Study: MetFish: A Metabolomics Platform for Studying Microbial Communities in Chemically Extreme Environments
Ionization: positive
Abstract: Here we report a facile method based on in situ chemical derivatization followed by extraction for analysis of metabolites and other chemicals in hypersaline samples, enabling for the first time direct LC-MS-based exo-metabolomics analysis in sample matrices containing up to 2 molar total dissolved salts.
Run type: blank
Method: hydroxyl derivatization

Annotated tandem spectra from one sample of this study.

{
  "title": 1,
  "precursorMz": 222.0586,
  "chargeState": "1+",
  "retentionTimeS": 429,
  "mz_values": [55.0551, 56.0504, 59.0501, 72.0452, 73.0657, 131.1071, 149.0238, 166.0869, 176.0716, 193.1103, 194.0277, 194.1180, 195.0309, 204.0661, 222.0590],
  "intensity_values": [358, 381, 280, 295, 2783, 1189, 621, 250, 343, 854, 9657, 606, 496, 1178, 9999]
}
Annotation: C11H12NO2S+ fits the precursor and fragments; [M+H]+ of C11H11NO2S. Structure not assigned.
Peak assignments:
194.0277 = C9H8NO2S+ (loss of C2H4)
222.0590 = precursor

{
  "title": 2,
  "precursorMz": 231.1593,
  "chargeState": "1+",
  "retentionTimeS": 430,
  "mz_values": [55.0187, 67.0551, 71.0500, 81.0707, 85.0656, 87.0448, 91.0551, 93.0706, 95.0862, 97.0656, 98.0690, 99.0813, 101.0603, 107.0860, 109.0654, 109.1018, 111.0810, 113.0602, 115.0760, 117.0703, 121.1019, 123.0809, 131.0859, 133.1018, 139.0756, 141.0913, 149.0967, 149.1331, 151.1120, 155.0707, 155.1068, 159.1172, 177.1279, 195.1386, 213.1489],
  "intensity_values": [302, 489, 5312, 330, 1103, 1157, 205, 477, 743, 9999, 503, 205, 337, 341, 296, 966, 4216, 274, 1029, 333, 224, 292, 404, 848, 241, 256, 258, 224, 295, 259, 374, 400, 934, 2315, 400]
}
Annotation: Likely formula C12H22O4 ([M+H]+, ion C12H23O4+).
Peak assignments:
67.0551 = C5H7+ (loss of C7H16O4)
71.0500 = C4H7O+ (loss of C8H16O3)
85.0656 = C5H9O+ (loss of C7H14O3)
87.0448 = C4H7O2+ (loss of C8H16O2)
93.0706 = C7H9+ (loss of C5H14O4)
95.0862 = C7H11+ (loss of C5H12O4)
97.0656 = C6H9O+ (loss of C6H14O3)
109.1018 = C8H13+ (loss of C4H10O4)
111.0810 = C7H11O+ (loss of C5H12O3)
115.0760 = C6H11O2+ (loss of C6H12O2)
131.0859 = C10H11+ (loss of C2H12O4)
133.1018 = C10H13+ (loss of C2H10O4)
159.1172 = C12H15+ (loss of H8O4)
177.1279 = C12H17O+ (loss of 3 H2O)
195.1386 = C12H19O2+ (loss of 2 H2O)

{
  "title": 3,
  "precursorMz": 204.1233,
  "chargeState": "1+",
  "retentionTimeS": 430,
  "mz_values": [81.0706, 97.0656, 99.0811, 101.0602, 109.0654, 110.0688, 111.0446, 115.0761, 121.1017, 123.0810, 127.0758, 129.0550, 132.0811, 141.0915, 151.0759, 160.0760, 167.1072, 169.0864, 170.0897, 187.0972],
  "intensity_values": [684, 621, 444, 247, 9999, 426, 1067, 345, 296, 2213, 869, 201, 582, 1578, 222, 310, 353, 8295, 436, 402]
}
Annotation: Ion formula C9H18NO4+; adduct and structure open. Class: Lactones.
Peak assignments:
81.0706 = C6H9+ (loss of C3H9NO4)
97.0656 = C6H9O+ (loss of C3H9NO3)
99.0811 = C6H11O+ (loss of C3H7NO3)
109.0654 = C7H9O+ (loss of C2H9NO3)
111.0446 = C6H7O2+ (loss of C3H11NO2)
123.0810 = C8H11O+ (loss of CH7NO3)
127.0758 = C7H11O2+ (loss of C2H7NO2)
141.0915 = C8H13O2+ (loss of CH5NO2)
169.0864 = C9H13O3+ (loss of H2O + NH3)
187.0972 = C9H15O4+ (loss of NH3)

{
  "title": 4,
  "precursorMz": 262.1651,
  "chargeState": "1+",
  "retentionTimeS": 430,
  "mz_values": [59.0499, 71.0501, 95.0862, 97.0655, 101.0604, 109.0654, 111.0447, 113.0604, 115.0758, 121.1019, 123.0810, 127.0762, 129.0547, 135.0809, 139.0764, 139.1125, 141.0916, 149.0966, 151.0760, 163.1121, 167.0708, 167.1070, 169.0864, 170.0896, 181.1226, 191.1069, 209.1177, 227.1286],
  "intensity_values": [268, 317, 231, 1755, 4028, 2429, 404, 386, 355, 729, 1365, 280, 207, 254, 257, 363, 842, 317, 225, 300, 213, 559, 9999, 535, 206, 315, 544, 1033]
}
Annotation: Likely formula C12H20O5 ([M+NH4]+, ion C12H24NO5+).
Peak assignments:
97.0655 = C6H9O+ (loss of C6H15NO4)
101.0604 = C5H9O2+ (loss of C7H15NO3)
109.0654 = C7H9O+ (loss of C5H15NO4)
111.0447 = C6H7O2+ (loss of C6H17NO3)
121.1019 = C9H13+ (loss of C3H11NO5)
123.0810 = C8H11O+ (loss of C4H13NO4)
141.0916 = C8H13O2+ (loss of C4H11NO3)
167.1070 = C10H15O2+ (loss of C2H9NO3)
169.0864 = C9H13O3+ (loss of C3H11NO2)
209.1177 = C12H17O3+ (loss of 2 H2O + NH3)
227.1286 = C12H19O4+ (loss of H2O + NH3)

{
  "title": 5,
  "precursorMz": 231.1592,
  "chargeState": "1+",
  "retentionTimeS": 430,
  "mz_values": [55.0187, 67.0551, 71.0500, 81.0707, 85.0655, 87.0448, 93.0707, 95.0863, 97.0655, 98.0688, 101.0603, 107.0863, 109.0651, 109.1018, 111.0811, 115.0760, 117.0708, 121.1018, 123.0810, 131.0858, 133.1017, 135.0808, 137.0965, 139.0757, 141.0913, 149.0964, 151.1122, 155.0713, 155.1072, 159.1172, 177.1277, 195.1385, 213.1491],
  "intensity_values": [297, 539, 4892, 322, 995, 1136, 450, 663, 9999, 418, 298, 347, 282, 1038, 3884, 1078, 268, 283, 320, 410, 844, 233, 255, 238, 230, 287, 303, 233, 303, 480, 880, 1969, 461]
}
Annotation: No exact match. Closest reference: 12-Hydroxy lauric acid, O=C(O)CCCCCCCCCCCO ([M+H]+ 217.1798), shifted by +13.9793 (+O -H2). Formula C12H22O4, [M+H]+. Treat the relationship as a lead only.
Peak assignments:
67.0551 = C5H7+ (loss of C7H16O4)
71.0500 = C4H7O+ (loss of C8H16O3)
81.0707 = C6H9+ (loss of C6H14O4)
85.0655 = C5H9O+ (loss of C7H14O3)
87.0448 = C4H7O2+ (loss of C8H16O2)
93.0707 = C7H9+ (loss of C5H14O4)
95.0863 = C7H11+ (loss of C5H12O4)
97.0655 = C6H9O+ (loss of C6H14O3)
107.0863 = C8H11+ (loss of C4H12O4)
109.0651 = C7H9O+ (loss of C5H14O3)
109.1018 = C8H13+ (loss of C4H10O4)
111.0811 = C7H11O+ (loss of C5H12O3)
115.0760 = C6H11O2+ (loss of C6H12O2)
121.1018 = C9H13+ (loss of C3H10O4)
123.0810 = C8H11O+ (loss of C4H12O3)
135.0808 = C9H11O+ (loss of C3H12O3)
137.0965 = C9H13O+ (loss of C3H10O3)
149.0964 = C10H13O+ (loss of C2H10O3)
151.1122 = C10H15O+ (loss of C2H8O3)
159.1172 = C12H15+ (loss of H8O4)
177.1277 = C12H17O+ (loss of 3 H2O)
195.1385 = C12H19O2+ (loss of 2 H2O)

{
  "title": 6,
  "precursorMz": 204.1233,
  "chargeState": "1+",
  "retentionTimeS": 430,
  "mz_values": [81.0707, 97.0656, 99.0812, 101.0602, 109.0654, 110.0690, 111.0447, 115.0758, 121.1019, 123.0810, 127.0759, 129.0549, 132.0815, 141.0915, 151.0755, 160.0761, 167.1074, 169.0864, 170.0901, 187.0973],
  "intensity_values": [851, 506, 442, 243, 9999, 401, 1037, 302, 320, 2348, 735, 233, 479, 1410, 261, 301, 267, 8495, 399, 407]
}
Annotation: Ion formula C9H18NO4+; adduct and structure open. Class: Lactones.
Peak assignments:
81.0707 = C6H9+ (loss of C3H9NO4)
97.0656 = C6H9O+ (loss of C3H9NO3)
99.0812 = C6H11O+ (loss of C3H7NO3)
109.0654 = C7H9O+ (loss of C2H9NO3)
111.0447 = C6H7O2+ (loss of C3H11NO2)
123.0810 = C8H11O+ (loss of CH7NO3)
127.0759 = C7H11O2+ (loss of C2H7NO2)
141.0915 = C8H13O2+ (loss of CH5NO2)
169.0864 = C9H13O3+ (loss of H2O + NH3)
187.0973 = C9H15O4+ (loss of NH3)

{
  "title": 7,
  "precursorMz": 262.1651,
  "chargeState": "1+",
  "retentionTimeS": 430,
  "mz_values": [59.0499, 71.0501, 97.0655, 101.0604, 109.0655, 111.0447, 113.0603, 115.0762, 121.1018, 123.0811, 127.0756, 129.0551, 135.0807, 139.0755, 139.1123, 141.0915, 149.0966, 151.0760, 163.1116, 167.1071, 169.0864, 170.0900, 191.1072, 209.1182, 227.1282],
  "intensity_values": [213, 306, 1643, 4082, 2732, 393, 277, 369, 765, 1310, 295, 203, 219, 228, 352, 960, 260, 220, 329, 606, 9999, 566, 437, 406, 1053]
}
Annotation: Likely formula C12H20O5 ([M+NH4]+, ion C12H24NO5+).
Peak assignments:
97.0655 = C6H9O+ (loss of C6H15NO4)
101.0604 = C5H9O2+ (loss of C7H15NO3)
109.0655 = C7H9O+ (loss of C5H15NO4)
121.1018 = C9H13+ (loss of C3H11NO5)
123.0811 = C8H11O+ (loss of C4H13NO4)
141.0915 = C8H13O2+ (loss of C4H11NO3)
167.1071 = C10H15O2+ (loss of C2H9NO3)
169.0864 = C9H13O3+ (loss of C3H11NO2)
191.1072 = C12H15O2+ (loss of H9NO3)
209.1182 = C12H17O3+ (loss of 2 H2O + NH3)
227.1282 = C12H19O4+ (loss of H2O + NH3)

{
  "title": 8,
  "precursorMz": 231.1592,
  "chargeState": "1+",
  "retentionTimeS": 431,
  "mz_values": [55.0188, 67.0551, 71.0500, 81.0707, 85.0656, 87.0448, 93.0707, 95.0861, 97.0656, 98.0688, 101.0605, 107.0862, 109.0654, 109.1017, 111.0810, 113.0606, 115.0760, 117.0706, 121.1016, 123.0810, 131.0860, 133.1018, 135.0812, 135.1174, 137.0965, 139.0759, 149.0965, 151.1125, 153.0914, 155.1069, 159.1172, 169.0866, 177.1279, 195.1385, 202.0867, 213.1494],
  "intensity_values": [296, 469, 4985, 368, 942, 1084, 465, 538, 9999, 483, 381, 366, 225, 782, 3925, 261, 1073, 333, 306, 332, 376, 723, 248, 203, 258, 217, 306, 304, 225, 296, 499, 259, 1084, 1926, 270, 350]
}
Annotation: Likely formula C12H22O4 ([M+H]+, ion C12H23O4+).
Peak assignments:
67.0551 = C5H7+ (loss of C7H16O4)
71.0500 = C4H7O+ (loss of C8H16O3)
85.0656 = C5H9O+ (loss of C7H14O3)
87.0448 = C4H7O2+ (loss of C8H16O2)
93.0707 = C7H9+ (loss of C5H14O4)
95.0861 = C7H11+ (loss of C5H12O4)
97.0656 = C6H9O+ (loss of C6H14O3)
109.1017 = C8H13+ (loss of C4H10O4)
111.0810 = C7H11O+ (loss of C5H12O3)
115.0760 = C6H11O2+ (loss of C6H12O2)
133.1018 = C10H13+ (loss of C2H10O4)
159.1172 = C12H15+ (loss of H8O4)
177.1279 = C12H17O+ (loss of 3 H2O)
195.1385 = C12H19O2+ (loss of 2 H2O)

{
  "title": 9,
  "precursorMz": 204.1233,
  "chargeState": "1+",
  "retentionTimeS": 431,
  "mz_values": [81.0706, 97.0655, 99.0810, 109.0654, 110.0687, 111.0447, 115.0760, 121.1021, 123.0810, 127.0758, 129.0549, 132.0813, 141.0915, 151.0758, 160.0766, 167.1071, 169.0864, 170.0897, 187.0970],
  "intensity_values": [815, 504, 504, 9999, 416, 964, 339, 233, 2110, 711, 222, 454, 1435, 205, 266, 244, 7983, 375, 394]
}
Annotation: Ion formula C9H18NO4+; adduct and structure open. Class: Lactones.
Peak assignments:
81.0706 = C6H9+ (loss of C3H9NO4)
97.0655 = C6H9O+ (loss of C3H9NO3)
99.0810 = C6H11O+ (loss of C3H7NO3)
109.0654 = C7H9O+ (loss of C2H9NO3)
111.0447 = C6H7O2+ (loss of C3H11NO2)
123.0810 = C8H11O+ (loss of CH7NO3)
127.0758 = C7H11O2+ (loss of C2H7NO2)
141.0915 = C8H13O2+ (loss of CH5NO2)
169.0864 = C9H13O3+ (loss of H2O + NH3)

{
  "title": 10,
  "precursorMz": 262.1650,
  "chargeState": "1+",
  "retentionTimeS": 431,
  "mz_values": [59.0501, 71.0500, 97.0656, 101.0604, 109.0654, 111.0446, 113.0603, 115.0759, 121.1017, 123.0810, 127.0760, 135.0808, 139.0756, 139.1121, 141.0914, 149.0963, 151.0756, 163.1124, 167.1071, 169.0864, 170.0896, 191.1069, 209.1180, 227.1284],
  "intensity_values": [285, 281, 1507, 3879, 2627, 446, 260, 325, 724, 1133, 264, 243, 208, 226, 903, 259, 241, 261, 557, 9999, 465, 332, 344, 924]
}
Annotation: Likely formula C12H20O5 ([M+NH4]+, ion C12H24NO5+).
Peak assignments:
97.0656 = C6H9O+ (loss of C6H15NO4)
101.0604 = C5H9O2+ (loss of C7H15NO3)
109.0654 = C7H9O+ (loss of C5H15NO4)
111.0446 = C6H7O2+ (loss of C6H17NO3)
121.1017 = C9H13+ (loss of C3H11NO5)
123.0810 = C8H11O+ (loss of C4H13NO4)
141.0914 = C8H13O2+ (loss of C4H11NO3)
167.1071 = C10H15O2+ (loss of C2H9NO3)
169.0864 = C9H13O3+ (loss of C3H11NO2)
227.1284 = C12H19O4+ (loss of H2O + NH3)

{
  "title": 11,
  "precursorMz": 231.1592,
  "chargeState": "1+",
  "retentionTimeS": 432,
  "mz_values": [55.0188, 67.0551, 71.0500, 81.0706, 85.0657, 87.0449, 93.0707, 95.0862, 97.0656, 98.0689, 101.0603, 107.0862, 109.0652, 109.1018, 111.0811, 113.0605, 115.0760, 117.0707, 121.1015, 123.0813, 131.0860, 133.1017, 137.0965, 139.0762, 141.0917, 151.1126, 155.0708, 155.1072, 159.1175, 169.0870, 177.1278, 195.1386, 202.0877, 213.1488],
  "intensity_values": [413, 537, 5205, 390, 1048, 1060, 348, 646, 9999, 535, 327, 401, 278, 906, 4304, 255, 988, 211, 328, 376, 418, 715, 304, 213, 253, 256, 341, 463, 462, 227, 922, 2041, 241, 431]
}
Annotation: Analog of 12-Hydroxy lauric acid (O=C(O)CCCCCCCCCCCO); mass difference +13.9793, +O -H2. So [M+H]+ of C12H22O4. The scaffold is a hypothesis.
Peak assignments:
67.0551 = C5H7+ (loss of C7H16O4)
71.0500 = C4H7O+ (loss of C8H16O3)
81.0706 = C6H9+ (loss of C6H14O4)
85.0657 = C5H9O+ (loss of C7H14O3)
87.0449 = C4H7O2+ (loss of C8H16O2)
93.0707 = C7H9+ (loss of C5H14O4)
95.0862 = C7H11+ (loss of C5H12O4)
97.0656 = C6H9O+ (loss of C6H14O3)
107.0862 = C8H11+ (loss of C4H12O4)
109.0652 = C7H9O+ (loss of C5H14O3)
109.1018 = C8H13+ (loss of C4H10O4)
111.0811 = C7H11O+ (loss of C5H12O3)
113.0605 = C6H9O2+ (loss of C6H14O2)
115.0760 = C6H11O2+ (loss of C6H12O2)
121.1015 = C9H13+ (loss of C3H10O4)
123.0813 = C8H11O+ (loss of C4H12O3)
137.0965 = C9H13O+ (loss of C3H10O3)
151.1126 = C10H15O+ (loss of C2H8O3)
159.1175 = C12H15+ (loss of H8O4)
177.1278 = C12H17O+ (loss of 3 H2O)
195.1386 = C12H19O2+ (loss of 2 H2O)

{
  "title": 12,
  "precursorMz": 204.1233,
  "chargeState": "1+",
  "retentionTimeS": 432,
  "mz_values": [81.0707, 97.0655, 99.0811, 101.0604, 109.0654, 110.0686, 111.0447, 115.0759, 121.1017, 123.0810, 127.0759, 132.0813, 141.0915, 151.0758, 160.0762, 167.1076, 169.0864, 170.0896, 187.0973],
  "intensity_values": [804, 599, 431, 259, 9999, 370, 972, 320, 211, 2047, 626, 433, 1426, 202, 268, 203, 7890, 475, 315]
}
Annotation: Ion formula C9H18NO4+; adduct and structure open. Class: Lactones.
Peak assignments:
81.0707 = C6H9+ (loss of C3H9NO4)
97.0655 = C6H9O+ (loss of C3H9NO3)
99.0811 = C6H11O+ (loss of C3H7NO3)
109.0654 = C7H9O+ (loss of C2H9NO3)
111.0447 = C6H7O2+ (loss of C3H11NO2)
123.0810 = C8H11O+ (loss of CH7NO3)
127.0759 = C7H11O2+ (loss of C2H7NO2)
141.0915 = C8H13O2+ (loss of CH5NO2)
169.0864 = C9H13O3+ (loss of H2O + NH3)

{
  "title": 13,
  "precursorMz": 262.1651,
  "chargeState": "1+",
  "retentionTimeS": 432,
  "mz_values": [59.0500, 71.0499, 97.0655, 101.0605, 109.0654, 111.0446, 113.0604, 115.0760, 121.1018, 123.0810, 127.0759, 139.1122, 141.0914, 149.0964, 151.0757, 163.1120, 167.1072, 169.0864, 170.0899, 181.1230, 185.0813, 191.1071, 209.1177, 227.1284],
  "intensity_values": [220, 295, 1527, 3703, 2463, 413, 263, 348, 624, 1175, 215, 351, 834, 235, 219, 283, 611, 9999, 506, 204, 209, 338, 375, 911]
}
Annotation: Likely formula C12H20O5 ([M+NH4]+, ion C12H24NO5+).
Peak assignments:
97.0655 = C6H9O+ (loss of C6H15NO4)
101.0605 = C5H9O2+ (loss of C7H15NO3)
109.0654 = C7H9O+ (loss of C5H15NO4)
111.0446 = C6H7O2+ (loss of C6H17NO3)
121.1018 = C9H13+ (loss of C3H11NO5)
123.0810 = C8H11O+ (loss of C4H13NO4)
141.0914 = C8H13O2+ (loss of C4H11NO3)
167.1072 = C10H15O2+ (loss of C2H9NO3)
169.0864 = C9H13O3+ (loss of C3H11NO2)
227.1284 = C12H19O4+ (loss of H2O + NH3)

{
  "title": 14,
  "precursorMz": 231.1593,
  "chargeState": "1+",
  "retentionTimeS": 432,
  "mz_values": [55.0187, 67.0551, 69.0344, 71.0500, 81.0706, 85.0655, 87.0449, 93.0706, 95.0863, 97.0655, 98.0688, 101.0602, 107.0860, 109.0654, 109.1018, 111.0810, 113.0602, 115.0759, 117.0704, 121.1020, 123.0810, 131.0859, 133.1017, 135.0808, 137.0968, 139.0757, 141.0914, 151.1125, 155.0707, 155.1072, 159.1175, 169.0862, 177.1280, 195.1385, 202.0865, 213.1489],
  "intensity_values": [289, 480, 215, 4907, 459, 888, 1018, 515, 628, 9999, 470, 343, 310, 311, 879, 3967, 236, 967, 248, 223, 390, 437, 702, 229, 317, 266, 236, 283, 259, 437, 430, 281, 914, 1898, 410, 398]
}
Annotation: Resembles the [M+H]+ spectrum of 12-Hydroxy lauric acid (O=C(O)CCCCCCCCCCCO, m/z 217.1798); the precursor differs by +O -H2. That gives C12H22O4 ([M+H]+). The formula is firmer than the structure.
Peak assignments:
67.0551 = C5H7+ (loss of C7H16O4)
69.0344 = C4H5O+ (loss of C8H18O3)
71.0500 = C4H7O+ (loss of C8H16O3)
81.0706 = C6H9+ (loss of C6H14O4)
85.0655 = C5H9O+ (loss of C7H14O3)
87.0449 = C4H7O2+ (loss of C8H16O2)
93.0706 = C7H9+ (loss of C5H14O4)
95.0863 = C7H11+ (loss of C5H12O4)
97.0655 = C6H9O+ (loss of C6H14O3)
107.0860 = C8H11+ (loss of C4H12O4)
109.0654 = C7H9O+ (loss of C5H14O3)
109.1018 = C8H13+ (loss of C4H10O4)
111.0810 = C7H11O+ (loss of C5H12O3)
113.0602 = C6H9O2+ (loss of C6H14O2)
115.0759 = C6H11O2+ (loss of C6H12O2)
121.1020 = C9H13+ (loss of C3H10O4)
123.0810 = C8H11O+ (loss of C4H12O3)
135.0808 = C9H11O+ (loss of C3H12O3)
137.0968 = C9H13O+ (loss of C3H10O3)
151.1125 = C10H15O+ (loss of C2H8O3)
159.1175 = C12H15+ (loss of H8O4)
177.1280 = C12H17O+ (loss of 3 H2O)
195.1385 = C12H19O2+ (loss of 2 H2O)

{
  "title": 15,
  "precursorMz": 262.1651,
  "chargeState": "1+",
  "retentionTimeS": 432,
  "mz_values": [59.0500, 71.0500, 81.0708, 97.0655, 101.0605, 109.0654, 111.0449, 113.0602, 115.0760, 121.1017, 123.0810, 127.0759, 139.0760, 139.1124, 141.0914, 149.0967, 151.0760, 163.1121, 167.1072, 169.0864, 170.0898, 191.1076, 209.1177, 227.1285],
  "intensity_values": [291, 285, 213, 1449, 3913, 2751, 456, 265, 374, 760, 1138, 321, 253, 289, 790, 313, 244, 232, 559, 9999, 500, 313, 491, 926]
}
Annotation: Likely formula C12H20O5 ([M+NH4]+, ion C12H24NO5+).
Peak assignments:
97.0655 = C6H9O+ (loss of C6H15NO4)
101.0605 = C5H9O2+ (loss of C7H15NO3)
109.0654 = C7H9O+ (loss of C5H15NO4)
111.0449 = C6H7O2+ (loss of C6H17NO3)
121.1017 = C9H13+ (loss of C3H11NO5)
123.0810 = C8H11O+ (loss of C4H13NO4)
141.0914 = C8H13O2+ (loss of C4H11NO3)
167.1072 = C10H15O2+ (loss of C2H9NO3)
169.0864 = C9H13O3+ (loss of C3H11NO2)
209.1177 = C12H17O3+ (loss of 2 H2O + NH3)
227.1285 = C12H19O4+ (loss of H2O + NH3)

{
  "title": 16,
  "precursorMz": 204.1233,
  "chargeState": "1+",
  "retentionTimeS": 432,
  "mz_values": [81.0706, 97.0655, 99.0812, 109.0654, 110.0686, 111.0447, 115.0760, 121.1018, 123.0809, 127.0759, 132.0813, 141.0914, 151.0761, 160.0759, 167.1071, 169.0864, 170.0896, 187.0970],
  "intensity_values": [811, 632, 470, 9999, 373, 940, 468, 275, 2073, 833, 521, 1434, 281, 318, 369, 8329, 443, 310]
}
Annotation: Ion formula C9H18NO4+; adduct and structure open. Class: Lactones.
Peak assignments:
81.0706 = C6H9+ (loss of C3H9NO4)
97.0655 = C6H9O+ (loss of C3H9NO3)
99.0812 = C6H11O+ (loss of C3H7NO3)
109.0654 = C7H9O+ (loss of C2H9NO3)
111.0447 = C6H7O2+ (loss of C3H11NO2)
115.0760 = C6H11O2+ (loss of C3H7NO2)
123.0809 = C8H11O+ (loss of CH7NO3)
127.0759 = C7H11O2+ (loss of C2H7NO2)
141.0914 = C8H13O2+ (loss of CH5NO2)
169.0864 = C9H13O3+ (loss of H2O + NH3)

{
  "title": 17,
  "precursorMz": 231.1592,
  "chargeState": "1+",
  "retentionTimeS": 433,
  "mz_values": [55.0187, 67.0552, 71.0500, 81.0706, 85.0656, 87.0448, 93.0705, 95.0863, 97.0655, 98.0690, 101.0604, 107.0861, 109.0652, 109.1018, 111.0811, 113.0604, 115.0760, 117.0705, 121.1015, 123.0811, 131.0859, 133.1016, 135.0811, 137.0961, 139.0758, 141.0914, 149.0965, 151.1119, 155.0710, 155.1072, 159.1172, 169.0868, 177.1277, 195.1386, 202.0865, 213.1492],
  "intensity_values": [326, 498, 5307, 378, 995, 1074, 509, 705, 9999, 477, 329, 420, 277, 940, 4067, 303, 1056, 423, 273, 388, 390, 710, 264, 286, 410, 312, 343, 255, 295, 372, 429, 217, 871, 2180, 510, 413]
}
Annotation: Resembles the [M+H]+ spectrum of 12-Hydroxy lauric acid (O=C(O)CCCCCCCCCCCO, m/z 217.1798); the precursor differs by +O -H2. Likely C12H22O4, observed as [M+H]+. The formula is firmer than the structure.
Peak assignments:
67.0552 = C5H7+ (loss of C7H16O4)
71.0500 = C4H7O+ (loss of C8H16O3)
81.0706 = C6H9+ (loss of C6H14O4)
85.0656 = C5H9O+ (loss of C7H14O3)
87.0448 = C4H7O2+ (loss of C8H16O2)
93.0705 = C7H9+ (loss of C5H14O4)
95.0863 = C7H11+ (loss of C5H12O4)
97.0655 = C6H9O+ (loss of C6H14O3)
107.0861 = C8H11+ (loss of C4H12O4)
109.0652 = C7H9O+ (loss of C5H14O3)
109.1018 = C8H13+ (loss of C4H10O4)
111.0811 = C7H11O+ (loss of C5H12O3)
113.0604 = C6H9O2+ (loss of C6H14O2)
115.0760 = C6H11O2+ (loss of C6H12O2)
121.1015 = C9H13+ (loss of C3H10O4)
123.0811 = C8H11O+ (loss of C4H12O3)
135.0811 = C9H11O+ (loss of C3H12O3)
137.0961 = C9H13O+ (loss of C3H10O3)
149.0965 = C10H13O+ (loss of C2H10O3)
151.1119 = C10H15O+ (loss of C2H8O3)
159.1172 = C12H15+ (loss of H8O4)
177.1277 = C12H17O+ (loss of 3 H2O)
195.1386 = C12H19O2+ (loss of 2 H2O)

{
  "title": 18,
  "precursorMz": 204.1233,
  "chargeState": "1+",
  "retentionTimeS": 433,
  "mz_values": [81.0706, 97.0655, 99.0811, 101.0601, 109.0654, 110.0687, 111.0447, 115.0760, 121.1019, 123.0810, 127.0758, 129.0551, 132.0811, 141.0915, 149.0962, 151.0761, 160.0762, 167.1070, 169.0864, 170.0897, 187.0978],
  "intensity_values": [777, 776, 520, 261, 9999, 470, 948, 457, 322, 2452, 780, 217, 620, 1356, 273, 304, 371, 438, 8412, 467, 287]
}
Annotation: Ion formula C9H18NO4+; adduct and structure open. Class: Lactones.
Peak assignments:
81.0706 = C6H9+ (loss of C3H9NO4)
97.0655 = C6H9O+ (loss of C3H9NO3)
99.0811 = C6H11O+ (loss of C3H7NO3)
109.0654 = C7H9O+ (loss of C2H9NO3)
111.0447 = C6H7O2+ (loss of C3H11NO2)
115.0760 = C6H11O2+ (loss of C3H7NO2)
123.0810 = C8H11O+ (loss of CH7NO3)
127.0758 = C7H11O2+ (loss of C2H7NO2)
141.0915 = C8H13O2+ (loss of CH5NO2)
169.0864 = C9H13O3+ (loss of H2O + NH3)
